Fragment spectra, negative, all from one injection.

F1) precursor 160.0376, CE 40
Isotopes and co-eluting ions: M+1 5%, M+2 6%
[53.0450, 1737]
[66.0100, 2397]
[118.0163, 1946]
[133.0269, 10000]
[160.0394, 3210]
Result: C5H2N7-; most likely C5H3N7 as [M-H]-. No structure assigned. Confidence 0.99. RT = 9.6 min.
Ranked candidates for C5H3N7 [M-H]-: 0.13 N#CNc1nc(N)nc(C#N)n1 (in silico); 0.06 [4-(cyanoamino)-1,3,5-triazin-2-yl]cyanamide, N#CNc1ncnc(NC#N)n1; 0.04 N#Cc1nnc2ncnn2c1N; 0.03 N#Cc1nc(-n2cnnc2)n[nH]1 (in silico); 0.74 something else

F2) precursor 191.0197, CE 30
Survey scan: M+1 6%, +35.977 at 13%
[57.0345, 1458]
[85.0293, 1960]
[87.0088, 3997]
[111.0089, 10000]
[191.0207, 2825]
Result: Assigned ions: 111.0089 C5H3O3-, 87.0088 C3H3O3-, 85.0293 C4H5O2-, 57.0345 C3H5O-. Citric acid, O=C(O)CC(O)(CC(=O)O)C(=O)O; C6H8O7, [M-H]-. No standard was run. Class: Carboxylic acids and derivatives. Confidence 0.94. RT = 8.2 min.
Ranked candidates for C6H8O7 [M-H]-: 0.94 Citric acid, O=C(O)CC(O)(CC(=O)O)C(=O)O; 0.06 something else

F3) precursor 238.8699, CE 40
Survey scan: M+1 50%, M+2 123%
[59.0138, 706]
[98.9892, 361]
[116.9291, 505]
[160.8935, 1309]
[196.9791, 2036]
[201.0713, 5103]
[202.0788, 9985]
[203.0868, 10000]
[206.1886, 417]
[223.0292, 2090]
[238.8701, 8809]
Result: Unknown. RT = 7.4 min

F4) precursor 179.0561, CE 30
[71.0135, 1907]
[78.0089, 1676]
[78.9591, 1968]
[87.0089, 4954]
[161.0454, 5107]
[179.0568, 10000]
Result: Main product ions: 161.0454 C6H9O5-, 87.0089 C3H3O3-, 71.0135 C3H3O2-. Ion formula C6H11O6-; adduct and structure open. Confidence 1.00. RT = 9.1 min

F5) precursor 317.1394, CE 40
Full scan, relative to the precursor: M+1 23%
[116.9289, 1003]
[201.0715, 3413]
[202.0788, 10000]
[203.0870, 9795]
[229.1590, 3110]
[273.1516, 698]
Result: C18H21O5-; most likely C18H22O5 as [M-H]-. No structure assigned. Confidence 0.85. RT = 9.0 min

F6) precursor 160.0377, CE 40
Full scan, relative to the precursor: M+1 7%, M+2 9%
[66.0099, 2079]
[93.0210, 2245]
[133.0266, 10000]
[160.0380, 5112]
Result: Ion formula C5H2N7-; adduct and structure open. Confidence 1.00. RT = 9.9 min

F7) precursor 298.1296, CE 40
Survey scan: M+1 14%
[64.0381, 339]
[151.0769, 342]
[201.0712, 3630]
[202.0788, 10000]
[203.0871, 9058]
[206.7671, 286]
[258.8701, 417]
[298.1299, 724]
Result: Unknown. RT = 8.0 min

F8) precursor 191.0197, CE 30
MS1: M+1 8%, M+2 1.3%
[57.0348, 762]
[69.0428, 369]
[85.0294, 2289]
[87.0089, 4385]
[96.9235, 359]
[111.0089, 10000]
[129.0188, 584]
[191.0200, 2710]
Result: Fragment formulas: 129.0188 C5H5O4-, 111.0089 C5H3O3-, 87.0089 C3H3O3-, 85.0294 C4H5O2-, 57.0348 C3H5O-. [M-H]-, C6H8O7, O=C(O)CC(O)(CC(=O)O)C(=O)O, Citric acid [level 2]. Compound class: Organic acids and derivatives / Carboxylic acids and derivatives. RT = 7.6 min

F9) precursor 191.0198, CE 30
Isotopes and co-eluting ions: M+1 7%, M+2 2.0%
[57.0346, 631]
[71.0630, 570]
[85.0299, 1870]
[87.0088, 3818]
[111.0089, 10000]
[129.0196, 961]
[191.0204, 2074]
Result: Main product ions: 111.0089 C5H3O3-, 87.0088 C3H3O3-, 85.0299 C4H5O2-. Putatively Citric acid (C6H8O7, [M-H]-): O=C(O)CC(O)(CC(=O)O)C(=O)O. Class: Carboxylic acids and derivatives. RT = 7.8 min

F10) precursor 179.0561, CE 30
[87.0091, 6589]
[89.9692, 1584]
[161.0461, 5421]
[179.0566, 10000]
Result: Fragment formulas: 161.0461 C6H9O5-, 87.0091 C3H3O3-. Ion formula C6H11O6-; adduct and structure open. Confidence 1.00. RT = 9.3 min

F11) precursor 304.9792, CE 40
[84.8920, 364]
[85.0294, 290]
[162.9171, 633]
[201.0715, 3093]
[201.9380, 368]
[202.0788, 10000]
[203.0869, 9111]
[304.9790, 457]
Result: Unassigned. RT = 8.9 min

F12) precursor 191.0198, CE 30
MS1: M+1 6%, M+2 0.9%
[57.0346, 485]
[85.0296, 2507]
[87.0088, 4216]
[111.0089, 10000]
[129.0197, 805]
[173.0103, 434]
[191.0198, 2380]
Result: Fragment formulas: 129.0197 C5H5O4-, 111.0089 C5H3O3-, 87.0088 C3H3O3-, 85.0296 C4H5O2-, 57.0346 C3H5O-. C6H8O7, seen as [M-H]-. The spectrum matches Citric acid, O=C(O)CC(O)(CC(=O)O)C(=O)O (MSI level 2). Compound class: Organic acids and derivatives > Carboxylic acids and derivatives. RT = 7.5 min

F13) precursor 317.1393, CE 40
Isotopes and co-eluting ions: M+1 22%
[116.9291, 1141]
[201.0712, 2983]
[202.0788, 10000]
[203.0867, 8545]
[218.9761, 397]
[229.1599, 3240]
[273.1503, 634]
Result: C18H21O5-; most likely C18H22O5 as [M-H]-. No structure assigned. Confidence 0.85. RT = 9.5 min

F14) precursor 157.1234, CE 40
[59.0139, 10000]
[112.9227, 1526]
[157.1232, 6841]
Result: C9H17O2-; most likely C9H18O2 as [M-H]-. No structure assigned. Confidence 0.98. RT = 9.2 min.
Ranked candidates for C9H18O2 [M-H]-: 0.04 3-ethyl-3,4-dimethylpentanoic acid, CCC(C)(CC(=O)O)C(C)C; 0.04 3,5,5-trimethyl-hexanoic acid, CC(CC(=O)O)CC(C)(C)C; 0.04 Heptyl acetate, CCCCCCCOC(C)=O; 0.88 something else

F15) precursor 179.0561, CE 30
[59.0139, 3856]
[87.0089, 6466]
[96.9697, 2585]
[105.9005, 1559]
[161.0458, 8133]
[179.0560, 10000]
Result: Main product ions: 161.0458 C6H9O5-, 87.0089 C3H3O3-, 59.0139 C2H3O2-. Ion formula C6H11O6-; adduct and structure open. Confidence 1.00. RT = 8.6 min

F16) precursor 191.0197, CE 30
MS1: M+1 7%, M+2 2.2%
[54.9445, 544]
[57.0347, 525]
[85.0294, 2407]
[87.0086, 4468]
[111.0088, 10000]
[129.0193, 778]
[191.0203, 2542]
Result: Fragments: 129.0193 C5H5O4-, 111.0088 C5H3O3-, 87.0086 C3H3O3-, 85.0294 C4H5O2-. Putatively Citric acid (C6H8O7, [M-H]-): O=C(O)CC(O)(CC(=O)O)C(=O)O. Class: Organic acids and derivatives / Carboxylic acids and derivatives. RT = 7.7 min

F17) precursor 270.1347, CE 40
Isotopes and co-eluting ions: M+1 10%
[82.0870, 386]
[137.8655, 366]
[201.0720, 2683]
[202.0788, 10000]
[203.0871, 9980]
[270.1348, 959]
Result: No confident match or formula. RT = 8.4 min

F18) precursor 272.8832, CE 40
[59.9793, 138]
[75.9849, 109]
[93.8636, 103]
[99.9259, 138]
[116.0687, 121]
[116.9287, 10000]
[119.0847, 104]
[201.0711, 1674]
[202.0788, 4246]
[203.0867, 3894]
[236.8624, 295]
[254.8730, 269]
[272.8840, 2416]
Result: No annotation. RT = 7.7 min

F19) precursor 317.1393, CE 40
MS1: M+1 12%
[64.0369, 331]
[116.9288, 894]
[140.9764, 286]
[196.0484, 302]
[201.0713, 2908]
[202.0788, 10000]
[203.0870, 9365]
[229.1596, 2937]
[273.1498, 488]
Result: Assigned ions: 273.1498 C17H21O3-, 229.1596 C16H21O-. C18H21O5-; most likely C18H22O5 as [M-H]-. No structure assigned. Confidence 0.85. RT = 8.9 min

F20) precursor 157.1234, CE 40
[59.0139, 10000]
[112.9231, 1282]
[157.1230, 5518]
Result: C9H17O2-; most likely C9H18O2 as [M-H]-. No structure assigned. Confidence 0.98. RT = 9.4 min.
Ranked candidates for C9H18O2 [M-H]-: 0.04 3-ethyl-3,4-dimethylpentanoic acid, CCC(C)(CC(=O)O)C(C)C; 0.04 3,5,5-trimethyl-hexanoic acid, CC(CC(=O)O)CC(C)(C)C; 0.04 Heptyl acetate, CCCCCCCOC(C)=O; 0.88 something else

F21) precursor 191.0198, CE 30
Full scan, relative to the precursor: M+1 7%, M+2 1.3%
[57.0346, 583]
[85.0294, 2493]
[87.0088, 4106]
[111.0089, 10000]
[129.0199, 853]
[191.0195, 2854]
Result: Assigned ions: 111.0089 C5H3O3-, 87.0088 C3H3O3-. Neutral formula C6H8O7 ([M-H]-); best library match Citric acid, SMILES O=C(O)CC(O)(CC(=O)O)C(=O)O. Class: Carboxylic acids and derivatives. RT = 7.7 min

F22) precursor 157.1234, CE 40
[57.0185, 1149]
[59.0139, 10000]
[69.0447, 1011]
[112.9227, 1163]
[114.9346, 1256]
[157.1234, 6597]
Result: C9H17O2-; most likely C9H18O2 as [M-H]-. No structure assigned. Confidence 0.97. RT = 9.1 min.
Ranked candidates for C9H18O2 [M-H]-: 0.14 Heptyl acetate, CCCCCCCOC(C)=O; 0.07 3,5,5-trimethyl-hexanoic acid, CC(CC(=O)O)CC(C)(C)C; 0.79 something else

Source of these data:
MS platform: Thermo Orbitrap Exploris 120
Run details: run type: pooled QC; chromatography: HILIC; Premier ZHILIC column (2.1 × 100 mm, 1.7 μm); material: Colon
Dataset: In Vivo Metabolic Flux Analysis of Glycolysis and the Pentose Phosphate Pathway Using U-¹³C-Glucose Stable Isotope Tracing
